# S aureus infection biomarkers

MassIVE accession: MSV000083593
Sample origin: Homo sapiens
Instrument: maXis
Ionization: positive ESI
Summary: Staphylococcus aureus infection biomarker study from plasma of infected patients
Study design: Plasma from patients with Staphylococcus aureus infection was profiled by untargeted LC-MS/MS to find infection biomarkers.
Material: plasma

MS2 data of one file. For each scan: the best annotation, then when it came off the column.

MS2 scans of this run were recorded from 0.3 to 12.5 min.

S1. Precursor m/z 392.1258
392.128: 7 = C18H22N3O5S+ precursor; 219.074: 13 = C11H11N2O3+ loss of C7H11NO2S; 215.080: 6 = C12H11N2O2+ loss of C6H11NO3S; 203.055: 5; 202.048: 65; 201.065: 45 = C11H9N2O2+ loss of C7H13NO3S; 175.058: 8; 174.057: 62 = C7H12NO2S+; 160.040: 5; 146.062: 12 = C6H12NOS+; 145.045: 10; 144.043: 100 = C9H6NO+; 128.051: 93 = C6H10NS+; 100.039: 8 = C4H6NO2+
Annotation: Likely formula C18H21N3O5S ([M+H]+, ion C18H22N3O5S+). Likely class: Carboxylic acids and derivatives. (p = 0.98). Elutes at 207 s.
Structure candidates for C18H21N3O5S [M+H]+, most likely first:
  CC1(C)SC(CNC(=O)c2c(-c3ccccc3)noc2CO)NC1C(=O)O (in silico) 0.21
  not listed 0.79

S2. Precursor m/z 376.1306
203.081: 5 = C11H11N2O2+ loss of C7H11NO2S; 186.054: 13; 174.057: 23 = C7H12NO2S+; 145.046: 8; 144.043: 100 = C9H6NO+; 128.051: 40 = C6H10NS+; 100.038: 4 = C4H6NO2+
Annotation: Composition C18H22N3O4S+; not identified further. Likely class: Carboxylic acids and derivatives. (p = 0.93). Elutes at 231 s.

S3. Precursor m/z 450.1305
374.119: 6; 303.038: 16; 285.031: 12 = C14H9N2O3S+ loss of C6H15NO4; 273.089: 6; 259.053: 47; 257.043: 9; 254.093: 6; 245.036: 13; 242.092: 10; 241.062: 12; 228.073: 17; 226.073: 6 = C7H16NO5S+; 220.057: 9 = C11H10NO4+; 217.063: 58; 214.100: 5; 214.065: 7; 213.065: 40 = C12H9N2O2+; 203.053: 7; 202.048: 70; 201.061: 17; 200.038: 24 = C8H10NO3S+; 199.047: 10; 197.072: 21; 189.066: 13; 174.052: 9 = C10H8NO2+; 172.041: 24 = C7H10NO2S+; 171.054: 8 = C10H7N2O+; 161.045: 11; 160.041: 100 = C6H10NO2S+; 157.076: 11 = C10H9N2+; 145.043: 11 = C5H9N2OS+; 144.043: 67 = C9H6NO+; 142.034: 8 = C2H8NO6+; 132.010: 6 = C4H6NO2S+; 128.051: 7 = C6H10NS+; 114.035: 45
Annotation: Likely formula C20H23N3O7S ([M+H]+, ion C20H24N3O7S+). Likely class: Carboxylic acids and derivatives. (p = 0.94). Elutes at 252 s.
Structure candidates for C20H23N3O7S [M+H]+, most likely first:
  COC(=O)C(NC(=O)c1c(-c2ccccc2)noc1CO)C1NC(C(=O)O)C(C)(C)S1 (in silico) 0.15
  not listed 0.85

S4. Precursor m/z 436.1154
392.126: 14 = C18H22N3O5S+ loss of CO2; 346.118: 11 = C17H20N3O3S+ loss of C2H2O4; 260.102: 10; 259.056: 6; 242.093: 5; 219.077: 20; 217.062: 7; 215.082: 12; 214.067: 4; 213.063: 5 = C12H9N2O2+; 203.053: 16; 202.048: 95; 201.065: 51 = C11H9N2O2+; 197.069: 9 = C12H9N2O+; 175.062: 6; 174.057: 100 = C7H12NO2S+; 161.041: 5 = C10H9S+; 160.041: 52 = C6H10NO2S+; 146.062: 19 = C6H12NOS+; 145.047: 10; 144.042: 100 = C9H6NO+; 129.053: 12; 128.051: 84 = C6H10NS+; 114.034: 20; 100.037: 12 = C4H6NO2+
Annotation: Likely formula C19H21N3O7S ([M+H]+, ion C19H22N3O7S+). Likely class: Carboxylic acids and derivatives. (p = 0.91). Elutes at 205 s.
Structure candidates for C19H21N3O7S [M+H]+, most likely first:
  CC1(C)SC(C(NC(=O)c2c(-c3ccccc3)noc2CO)C(=O)O)NC1C(=O)O (in silico) 0.12
  CC1(C)SC(C(NC(=O)c2c(CC(=O)O)[nH]c3ccccc23)C(=O)O)NC1C(=O)O (in silico) 0.07
  not listed 0.81

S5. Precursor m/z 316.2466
316.246: 44 = C17H34NO4+ precursor; 257.174: 23 = C14H25O4+ loss of C3H9N; 232.122: 5; 190.086: 5; 180.103: 5; 155.144: 9 = C10H19O+ loss of C7H15NO3; 144.102: 14 = C7H14NO2+ loss of C10H20O2; 129.075: 18; 95.083: 6 = C7H11+; 86.029: 6; 85.026: 100 = C4H5O2+; 81.066: 5
Annotation: C17H33NO4, [M+H]+: CAR 10:0 or an isomer (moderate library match). (acylcarnitine). Elutes at 294 s.

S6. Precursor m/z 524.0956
350.058: 6; 349.068: 17; 348.063: 93 = C15H14N3O5S+ loss of C6H8O6; 287.087: 9; 210.020: 8; 194.026: 8; 180.075: 74 = C8H10N3O2+; 179.067: 5 = C5H11N2O5+; 178.061: 4; 138.034: 5; 137.032: 87 = C6H5N2O2+; 112.053: 7; 111.053: 100 = C5H7N2O+
Annotation: Likely formula C21H21N3O11S ([M+H]+, ion C21H22N3O11S+). Likely class: Organooxygen compounds. (p = 0.94). Elutes at 236 s.
Structure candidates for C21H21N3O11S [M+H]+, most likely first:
  CN1C(C(=O)Nc2ccc(OC3OC(C(=O)O)C(O)C(O)C3O)cn2)=C(O)c2ccccc2S1(=O)=O (in silico) 0.19
  not listed 0.81

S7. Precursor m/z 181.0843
181.084: 45 = C10H13O3+ precursor; 175.029: 12; 166.063: 7; 165.055: 6 = C9H9O3+ loss of CH4; 165.021: 10; 163.075: 21 = C10H11O2+ loss of H2O; 155.033: 8; 153.054: 29 = C8H9O3+ loss of C2H4; 152.046: 100; 151.022: 5; 148.052: 10; 145.061: 5; 140.039: 10; 139.038: 90 = C7H7O3+ loss of C3H6; 137.096: 11 = C9H13O+ loss of CO2; 137.023: 9 = C7H5O3+ loss of C3H8; 136.045: 9; 135.078: 15 = C9H11O+ loss of CH2O2; 135.044: 77 = C8H7O2+ loss of C2H6O; 135.014: 5; 134.031: 6; 125.051: 6; 124.987: 7; 124.049: 21; 123.041: 58; 121.027: 56 = C7H5O2+ loss of C3H8O; 111.043: 17 = C6H7O2+ loss of C4H6O; 109.025: 12; 107.048: 16 = C7H7O+ loss of C3H6O2; 105.067: 9; 105.035: 6; 96.051: 5; 95.084: 6 = C7H11+ loss of C3H2O3; 95.047: 30 = C6H7O+ loss of C4H6O2; 94.041: 8; 91.053: 10 = C7H7+ loss of C3H6O3
Annotation: Composition C10H13O3+; not identified further. May be an in-source fragment. (p = 0.99). Elutes at 278 s.
